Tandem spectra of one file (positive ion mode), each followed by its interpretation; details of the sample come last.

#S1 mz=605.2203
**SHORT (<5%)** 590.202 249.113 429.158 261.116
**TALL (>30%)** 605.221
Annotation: [M+Na]+ of C28H38O13: Lyoniresinol 9'-glucoside, COc1cc(C2c3c(cc(OC)c(O)c3OC)CC(CO)C2COC2OC(CO)C(O)C(O)C2O)cc(OC)c1O, or an isomer much like it. (p = 0.90). Retention time: 3.2 min.
Ranked candidates for C28H38O13 [M+Na]+: Lyoniresinol 9'-glucoside, COc1cc(C2c3c(cc(OC)c(O)c3OC)CC(CO)C2COC2OC(CO)C(O)C(O)C2O)cc(OC)c1O, p=0.90; not listed, p=0.10

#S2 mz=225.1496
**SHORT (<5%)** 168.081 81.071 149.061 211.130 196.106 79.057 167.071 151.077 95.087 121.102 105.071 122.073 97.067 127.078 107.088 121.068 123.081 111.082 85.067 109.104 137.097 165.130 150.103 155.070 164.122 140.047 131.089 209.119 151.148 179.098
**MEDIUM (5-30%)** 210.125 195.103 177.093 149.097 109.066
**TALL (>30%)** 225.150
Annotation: C13H21O3+; most likely C13H20O3 as [M+H]+. No structure assigned. Likely class: Pyrans. (p = 0.96). Retention time: 5.0 min.

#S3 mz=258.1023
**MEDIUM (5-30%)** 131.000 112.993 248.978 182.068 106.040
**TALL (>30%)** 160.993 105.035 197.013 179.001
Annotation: Unknown. Retention time: 4.6 min.

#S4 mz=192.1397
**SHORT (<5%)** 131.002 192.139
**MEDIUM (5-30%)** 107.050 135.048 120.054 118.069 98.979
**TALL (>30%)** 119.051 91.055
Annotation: Fragment formulas: 119.051 C8H7O+, 107.050 C7H7O+, 91.055 C7H7+. Ion formula C12H18NO+; adduct and structure open. Likely class: Benzene and substituted derivatives. (p = 1.00). Retention time: 4.7 min.

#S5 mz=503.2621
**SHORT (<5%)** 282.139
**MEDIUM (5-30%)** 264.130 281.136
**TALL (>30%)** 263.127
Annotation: Ion formula C26H40NaO8+; adduct and structure open. (p = 0.96). Retention time: 5.5 min.

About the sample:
MS platform: maXis
Study design: Pregnant participants took a probiotic supplement intended to promote a vaginal microbiome associated with lower risk of spontaneous preterm birth. Vaginal swabs, rectal swabs and urine were collected before and after supplementation and profiled by untargeted LC-MS/MS.
This injection: run type: blank; method: C18 RP-UHPLC, positive, Bruker maXis Impact
Project: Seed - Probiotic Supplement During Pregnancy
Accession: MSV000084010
